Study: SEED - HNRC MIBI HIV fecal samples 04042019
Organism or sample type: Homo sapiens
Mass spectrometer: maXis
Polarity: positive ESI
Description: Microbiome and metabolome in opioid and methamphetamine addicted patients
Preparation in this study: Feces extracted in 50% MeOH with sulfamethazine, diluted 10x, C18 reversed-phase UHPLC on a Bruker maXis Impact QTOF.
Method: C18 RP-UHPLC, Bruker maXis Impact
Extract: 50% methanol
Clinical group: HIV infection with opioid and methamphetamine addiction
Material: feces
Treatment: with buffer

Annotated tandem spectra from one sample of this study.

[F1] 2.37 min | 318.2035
72.083:12 84.082:12[C5H10N+] 86.098:37[C5H12N+] 102.094:25 110.074:6 114.094:15 115.044:5 123.120:6 129.104:13[C6H13N2O+ (C8H15NO4 lost)] 136.075:10[C8H10NO+ (C6H18N2O4 lost)] 159.115:100[C7H15N2O2+ (C7H13NO3 lost)] 160.114:6[C11H14N+ (C3H14N2O5 lost)] 173.130:32[C8H17N2O2+ (C6H11NO3 lost)] 203.147:6
Likely formula C14H27N3O5 ([M+H]+, ion C14H28N3O5+). (p = 0.97).
Candidates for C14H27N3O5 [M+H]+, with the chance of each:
- Ser-Val-Leu, CC(C)CC(NC(=O)C(NC(=O)C(N)CO)C(C)C)C(=O)O, p=14%
- Ser-Val-Ile, CCC(C)C(NC(=O)C(NC(=O)C(N)CO)C(C)C)C(=O)O, p=7%
- none of these, p=79%

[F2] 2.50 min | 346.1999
70.068:12 82.068:8 84.083:21 86.097:10[C5H12N+] 110.073:18[C5H8N3+] 127.088:27[C6H11N2O+] 129.104:25[C6H13N2O+] 136.078:13[C8H10NO+] 142.087:61[C7H12NO2+] 155.119:10[C8H15N2O+ (C7H13NO5 lost)] 169.097:20[C8H13N2O2+ (C7H15NO4 lost)] 187.109:100[C8H15N2O3+ (C7H13NO3 lost)] 188.111:12 201.129:9[C14H17O+ (CH11N3O5 lost)]
Likely formula C15H27N3O6 ([M+H]+, ion C15H28N3O6+). (p = 0.94).
Candidates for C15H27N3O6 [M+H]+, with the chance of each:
- Asp-Val-Leu, CC(C)CC(NC(=O)C(NC(=O)C(N)CC(=O)O)C(C)C)C(=O)O, p=17%
- Asp-Val-Ile, CCC(C)C(NC(=O)C(NC(=O)C(N)CC(=O)O)C(C)C)C(=O)O, p=8%
- none of these, p=75%

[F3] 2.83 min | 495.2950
84.083:8[C5H10N+] 100.078:6[C5H10NO+] 112.113:7[C7H14N+] 129.104:10[C6H13N2O+] 136.077:7[C8H10NO+] 155.120:11[C8H15N2O+] 350.177:7[C22H24NO3+ (C6H15N3O lost)] 421.214:9[C25H29N2O4+ (C3H10N2 lost)] 452.254:8[C26H34N3O4+ (C2H5N lost)] 466.271:25[C27H36N3O4+ (CH3N lost)] 467.274:10 478.272:11[C28H36N3O4+ (NH3 lost)] 479.274:5 495.296:100[C28H39N4O4+ precursor]
Likely formula C28H38N4O4 ([M+H]+, ion C28H39N4O4+). (p = 0.91).
Candidates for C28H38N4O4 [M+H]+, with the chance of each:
- O=C1CC2NCCCNCCCCN(CCCN1)C(=O)CCc1ccc(O)c(c1)Oc1ccc2cc1 (in silico), p=14%
- O=C1CC2NCCCNCCCCN(CCCN1)C(=O)C(Cc1ccc(O)cc1)c1cc2ccc1O (in silico), p=3%
- none of these, p=83%

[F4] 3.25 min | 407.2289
84.046:13[C4H6NO+] 84.082:13[C5H10N+] 86.098:26[C5H12N+] 102.057:11[C4H8NO2+] 120.082:100[C8H10N+] 129.104:53[C6H13N2O+] 136.076:15[C8H10NO+] 166.087:21[C9H12NO2+] 186.091:16 197.131:13[C10H17N2O2+] 215.141:11[C10H19N2O3+ (C10H12N2O2 lost)] 231.113:23 249.122:23[C8H17N4O5+ (C12H14 lost)] 405.259:42
Composition C20H31N4O5+; not identified further. Another ion of the same compound would help confirm this. (p = 0.91)

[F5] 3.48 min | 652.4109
86.099:9 87.048:7 89.061:57[C4H9O2+] 120.084:11 129.104:12 133.087:100[C6H13O3+] 134.091:9 136.077:11 177.113:43[C8H17O4+] 178.117:6 265.165:7[C12H25O6+] 635.383:21[C28H59O15+ (NH3 lost)] 636.383:6[C27H58NO15+ (CH4 lost)] 652.411:7[C28H62NO15+ precursor]
Composition C28H62NO15+; not identified further. (p = 1.00)

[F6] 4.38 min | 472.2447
126.093:10[C7H12NO+] 166.088:6[C9H12NO2+] 180.103:19[C10H14NO2+] 269.130:20[C16H17N2O2+] 287.140:100[C16H19N2O3+ (C9H15NO3 lost)] 288.143:20 302.140:13[C17H20NO4+ (C8H14N2O2 lost)] 329.151:22[C18H21N2O4+ (C7H13NO2 lost)] 330.135:25[C18H20NO5+ (C7H14N2O lost)] 347.161:99[C18H23N2O5+ (C7H11NO lost)] 348.164:24 412.224:39[C23H30N3O4+ (C2H4O2 lost)] 413.226:12 472.243:82[C25H34N3O6+ precursor]
Likely formula C25H33N3O6 ([M+H]+, ion C25H34N3O6+). Likely class: Tetrapyrroles and derivatives. (p = 0.91)

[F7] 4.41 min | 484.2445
126.091:7[C7H12NO+] 152.071:9[C8H10NO2+] 166.091:4 180.104:4[C10H14NO2+] 194.082:4[C10H12NO3+] 271.144:10[C16H19N2O2+] 299.139:5 313.158:3 330.157:4 331.167:34[C18H23N2O4+ (C8H11NO2 lost)] 332.170:10 358.154:7 359.162:100[C19H23N2O5+ (C7H11NO lost)] 360.162:25
Composition C26H34N3O6+; not identified further. (p = 0.98)

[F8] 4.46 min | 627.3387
108.083:6 129.103:6[C6H13N2O+] 150.094:38[C9H12NO+] 166.089:19[C9H12NO2+] 168.103:38[C9H14NO2+] 233.168:6[C14H21N2O+] 273.160:26 275.141:10[C15H19N2O3+] 275.178:35[C16H23N2O2+] 276.180:9 291.172:100[C16H23N2O3+] 292.174:18 293.187:26 624.032:32
Likely formula C33H46N4O8 ([M+H]+, ion C33H47N4O8+). (p = 0.90)
